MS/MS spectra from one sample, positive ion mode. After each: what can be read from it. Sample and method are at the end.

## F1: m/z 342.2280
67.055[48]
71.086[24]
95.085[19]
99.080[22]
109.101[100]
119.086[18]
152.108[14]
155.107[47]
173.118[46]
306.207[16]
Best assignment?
Ion C18H32NO5+, likely [M+H]+ of C18H31NO5; structure open. Class: Fatty Acyls. Retention 10.6 min.
Fragment ions: 67.055 C5H7+; 71.086 C5H11+; 95.085 C7H11+; 99.080 C6H11O+; 109.101 C8H13+; 119.086 C9H11+; 152.108 C9H14NO+ (loss of C9H18O4); 155.107 C9H15O2+ (loss of C9H17NO3); 173.118 C9H17O3+ (loss of C9H15NO2); 306.207 C18H28NO3+ (loss of 2 H2O)

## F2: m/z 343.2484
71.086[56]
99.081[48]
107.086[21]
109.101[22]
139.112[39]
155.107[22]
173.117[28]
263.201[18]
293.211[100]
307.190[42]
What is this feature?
Ion C19H35O5+, likely [M+H]+ of C19H34O5; structure open. Class: Fatty Acyls. Retention 10.4 min.
Fragment ions: 71.086 C5H11+; 99.081 C6H11O+; 107.086 C8H11+; 109.101 C8H13+; 139.112 C9H15O+; 155.107 C9H15O2+ (loss of C10H20O3); 173.117 C9H17O3+ (loss of C10H18O2); 263.201 C17H27O2+ (loss of C2H8O3); 293.211 C18H29O3+ (loss of CH6O2)

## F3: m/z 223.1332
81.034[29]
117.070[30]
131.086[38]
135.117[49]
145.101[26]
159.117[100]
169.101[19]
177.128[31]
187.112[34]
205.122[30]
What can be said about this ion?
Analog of Damsin (C=C1C(=O)OC2C1CCC(C)C1CCC(=O)C12C); mass difference -26.0157, -C2H2. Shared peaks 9, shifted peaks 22. That gives C13H18O3 ([M+H]+). Probably C2H2 fewer; the site is not known. Treat the relationship as a lead only. Retention 9.5 min.
Fragment ions: 117.070 C9H9+ (loss of C4H10O3); 131.086 C10H11+ (loss of C3H8O3); 135.117 C10H15+ (loss of C3H4O3); 145.101 C11H13+ (loss of C2H6O3); 159.117 C12H15+ (loss of CH2O2 + H2O); 169.101 C13H13+ (loss of 3 H2O); 177.128 C12H17O+ (loss of CH2O2); 187.112 C13H15O+ (loss of 2 H2O); 205.122 C13H17O2+ (loss of H2O)

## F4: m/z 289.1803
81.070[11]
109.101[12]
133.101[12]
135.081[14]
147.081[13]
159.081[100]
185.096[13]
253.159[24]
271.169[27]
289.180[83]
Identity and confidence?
The ion is C18H25O3+. Retention 10.2 min.
Fragment ions: 81.070 C6H9+; 109.101 C8H13+ (loss of C10H12O3); 133.101 C10H13+ (loss of C8H12O3); 135.081 C9H11O+ (loss of C9H14O2); 147.081 C10H11O+ (loss of C8H14O2); 159.081 C11H11O+ (loss of C7H14O2); 185.096 C13H13O+ (loss of C5H12O2); 253.159 C18H21O+ (loss of 2 H2O); 271.169 C18H23O2+ (loss of H2O); 289.180 C18H25O3+ precursor

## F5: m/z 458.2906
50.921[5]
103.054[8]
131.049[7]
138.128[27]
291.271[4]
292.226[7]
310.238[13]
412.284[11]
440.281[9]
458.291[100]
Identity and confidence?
The ion is C27H40NO5+. Retention 10.8 min.
Fragment ions: 103.054 C8H7+; 131.049 C9H7O+; 138.128 C9H16N+; 310.238 C18H32NO3+ (loss of C9H8O2); 412.284 C26H38NO3+ (loss of CH2O2); 440.281 C27H38NO4+ (loss of H2O); 458.291 C27H40NO5+ precursor

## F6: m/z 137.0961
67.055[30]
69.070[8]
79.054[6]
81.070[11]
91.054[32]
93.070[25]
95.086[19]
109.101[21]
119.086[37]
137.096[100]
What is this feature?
The ion is C9H13O+. Retention 9.7 min.
Fragment ions: 67.055 C5H7+ (loss of C4H6O); 69.070 C5H9+ (loss of C4H4O); 79.054 C6H7+ (loss of C3H6O); 81.070 C6H9+ (loss of C3H4O); 91.054 C7H7+ (loss of C2H6O); 93.070 C7H9+ (loss of C2H4O); 95.086 C7H11+ (loss of C2H2O); 109.101 C8H13+ (loss of CO); 119.086 C9H11+ (loss of H2O); 137.096 C9H13O+ precursor

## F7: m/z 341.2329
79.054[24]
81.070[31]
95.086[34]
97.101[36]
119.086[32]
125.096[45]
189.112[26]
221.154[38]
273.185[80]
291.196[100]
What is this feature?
Ion formula probably C19H33O5+. Retention 10.1 min.
Fragment ions: 79.054 C6H7+; 81.070 C6H9+; 95.086 C7H11+; 97.101 C7H13+; 119.086 C9H11+; 125.096 C8H13O+; 189.112 C9H17O4+ (loss of C10H16O); 221.154 C14H21O2+ (loss of C5H12O3); 273.185 C18H25O2+ (loss of CH8O3); 291.196 C18H27O3+ (loss of CH6O2)

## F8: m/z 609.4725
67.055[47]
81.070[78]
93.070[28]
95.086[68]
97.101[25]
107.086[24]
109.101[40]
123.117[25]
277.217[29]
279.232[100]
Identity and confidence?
The ion is C36H65O7+. Another ion of the same compound would help confirm this. Retention 11.3 min.
Fragment ions: 67.055 C5H7+; 81.070 C6H9+; 93.070 C7H9+; 95.086 C7H11+; 97.101 C7H13+; 107.086 C8H11+; 109.101 C8H13+; 123.117 C9H15+; 277.217 C18H29O2+; 279.232 C18H31O2+

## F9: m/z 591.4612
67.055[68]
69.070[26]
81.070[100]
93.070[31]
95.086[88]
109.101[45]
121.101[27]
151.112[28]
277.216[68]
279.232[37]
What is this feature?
The ion is C36H63O6+. Retention 11.3 min.
Fragment ions: 67.055 C5H7+; 69.070 C5H9+; 81.070 C6H9+; 93.070 C7H9+; 95.086 C7H11+; 109.101 C8H13+; 121.101 C9H13+; 151.112 C10H15O+; 277.216 C18H29O2+; 279.232 C18H31O2+

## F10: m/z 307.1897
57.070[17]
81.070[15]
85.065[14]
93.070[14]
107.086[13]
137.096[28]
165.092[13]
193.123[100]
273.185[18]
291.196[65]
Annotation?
The ion is C18H27O4+. Retention 10.1 min.
Fragment ions: 57.070 C4H9+; 81.070 C6H9+; 85.065 C5H9O+; 93.070 C7H9+; 107.086 C8H11+; 137.096 C9H13O+ (loss of C9H14O3); 165.092 C10H13O2+ (loss of C8H14O2); 193.123 C12H17O2+ (loss of C6H10O2)

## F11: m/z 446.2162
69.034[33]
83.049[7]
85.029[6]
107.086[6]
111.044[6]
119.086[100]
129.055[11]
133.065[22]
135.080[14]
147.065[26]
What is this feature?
Not annotated. Retention 10.4 min.

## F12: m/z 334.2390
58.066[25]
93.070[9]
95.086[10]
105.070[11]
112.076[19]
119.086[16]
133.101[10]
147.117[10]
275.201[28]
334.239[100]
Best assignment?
Ion formula probably C20H32NO3+. Retention 10.5 min.
Fragment ions: 58.066 C3H8N+; 93.070 C7H9+; 95.086 C7H11+; 105.070 C8H9+; 112.076 C6H10NO+; 119.086 C9H11+; 133.101 C10H13+; 147.117 C11H15+ (loss of C9H17NO3); 275.201 C18H27O2+ (loss of C2H5NO); 334.239 C20H32NO3+ precursor

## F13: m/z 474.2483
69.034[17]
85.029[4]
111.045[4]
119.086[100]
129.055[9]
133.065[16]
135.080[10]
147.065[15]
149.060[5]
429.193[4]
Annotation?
Unknown. Retention 10.4 min.

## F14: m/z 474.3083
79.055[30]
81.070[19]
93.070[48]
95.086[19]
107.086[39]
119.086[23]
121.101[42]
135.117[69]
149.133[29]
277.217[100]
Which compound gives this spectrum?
Ion C24H44NO8+, likely [M+NH4]+ of C24H40O8; structure open. Retention 10.1 min.
Fragment ions: 79.055 C6H7+; 81.070 C6H9+; 93.070 C7H9+; 95.086 C7H11+; 107.086 C8H11+; 119.086 C9H11+; 121.101 C9H13+; 135.117 C10H15+; 149.133 C11H17+; 277.217 C18H29O2+ (loss of C6H15NO6)

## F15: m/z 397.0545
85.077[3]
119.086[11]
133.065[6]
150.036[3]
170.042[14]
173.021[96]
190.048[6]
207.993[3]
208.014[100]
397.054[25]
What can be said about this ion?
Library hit: Fluopyram; C16H11ClF6N2O; [M+H]+; O=C(NCCc1ncc(C(F)(F)F)cc1Cl)c1ccccc1C(F)(F)F. Belongs to Benzene and substituted derivatives. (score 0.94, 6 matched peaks). Retention 11.3 min.
Fragment ions: 150.036 C8H5FNO+; 170.042 C8H6F2NO+; 173.021 C8H4F3O+; 190.048 C8H7F3NO+; 208.014 C8H6ClF3N+ (loss of C8H6F3NO); 397.054 C16H12ClF6N2O+ precursor

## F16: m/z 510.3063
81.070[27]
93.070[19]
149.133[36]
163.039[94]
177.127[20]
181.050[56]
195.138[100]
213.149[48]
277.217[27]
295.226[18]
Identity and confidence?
Ion C27H44NO8+, likely [M+NH4]+ of C27H40O8; structure open. Retention 10.7 min.
Fragment ions: 81.070 C6H9+; 93.070 C7H9+; 149.133 C11H17+; 163.039 C9H7O3+; 177.127 C12H17O+; 181.050 C9H9O4+; 195.138 C12H19O2+; 213.149 C12H21O3+; 277.217 C18H29O2+; 295.226 C18H31O3+

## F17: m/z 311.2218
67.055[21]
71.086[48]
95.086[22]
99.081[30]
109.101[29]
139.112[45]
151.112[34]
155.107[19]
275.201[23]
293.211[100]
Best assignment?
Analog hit: FA 18:2;O | [M+H]+ | delta +13.9793 | +O -H2. (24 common, 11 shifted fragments) Likely C18H30O4, observed as [M+H]+. Treat the relationship as a lead only. Retention 9.8 min.
Fragment ions: 67.055 C5H7+; 71.086 C5H11+; 95.086 C7H11+; 99.081 C6H11O+; 109.101 C8H13+; 151.112 C10H15O+ (loss of C8H16O3); 275.201 C18H27O2+ (loss of 2 H2O); 293.211 C18H29O3+ (loss of H2O)

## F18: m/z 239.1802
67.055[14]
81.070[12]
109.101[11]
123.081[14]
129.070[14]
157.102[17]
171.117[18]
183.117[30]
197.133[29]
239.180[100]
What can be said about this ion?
The ion is C18H23+. Retention 11.1 min.
Fragment ions: 67.055 C5H7+ (loss of C13H16); 81.070 C6H9+ (loss of C12H14); 109.101 C8H13+ (loss of C10H10); 129.070 C10H9+ (loss of C8H14); 157.102 C12H13+ (loss of C6H10); 171.117 C13H15+ (loss of C5H8); 183.117 C14H15+ (loss of C4H8); 197.133 C15H17+ (loss of C3H6); 239.180 C18H23+ precursor

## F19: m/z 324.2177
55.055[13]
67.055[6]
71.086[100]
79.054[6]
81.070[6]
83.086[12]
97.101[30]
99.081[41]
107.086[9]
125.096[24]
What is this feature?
Ion formula probably C18H30NO4+. Retention 11.0 min.
Fragment ions: 55.055 C4H7+; 67.055 C5H7+; 71.086 C5H11+; 79.054 C6H7+; 81.070 C6H9+; 83.086 C6H11+; 97.101 C7H13+; 99.081 C6H11O+; 107.086 C8H11+; 125.096 C8H13O+ (loss of C10H17NO3)

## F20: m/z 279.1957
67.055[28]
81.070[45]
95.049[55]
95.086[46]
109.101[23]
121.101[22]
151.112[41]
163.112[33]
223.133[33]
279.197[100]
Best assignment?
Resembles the [M+H-H2O]+ spectrum of FA 18:3;O2 (m/z 293.2111); the precursor differs by -CH2. (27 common, 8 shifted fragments) That gives C17H27O3+. The link is tentative. Retention 10.7 min.
Fragment ions: 67.055 C5H7+; 81.070 C6H9+ (loss of C11H18O3); 95.049 C6H7O+ (loss of C11H20O2); 95.086 C7H11+ (loss of C10H16O3); 109.101 C8H13+ (loss of C9H14O3); 121.101 C9H13+ (loss of C8H14O3); 151.112 C10H15O+ (loss of C7H12O2); 163.112 C11H15O+ (loss of C6H12O2); 223.133 C13H19O3+ (loss of C4H8); 279.197 C17H27O3+ precursor

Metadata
Source: Bacteroides thetaiotaomicron
MS platform: Q Exactive
Preparation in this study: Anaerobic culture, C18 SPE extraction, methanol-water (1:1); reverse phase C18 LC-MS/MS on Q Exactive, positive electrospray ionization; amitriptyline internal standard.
Sample: strain: VPI-5482; time: 0 h; treatment: Tomato extract; method: C18 reverse phase, positive mode, Q Exactive; extract: C18 SPE, methanol-water (1:1); medium: PSB
Study: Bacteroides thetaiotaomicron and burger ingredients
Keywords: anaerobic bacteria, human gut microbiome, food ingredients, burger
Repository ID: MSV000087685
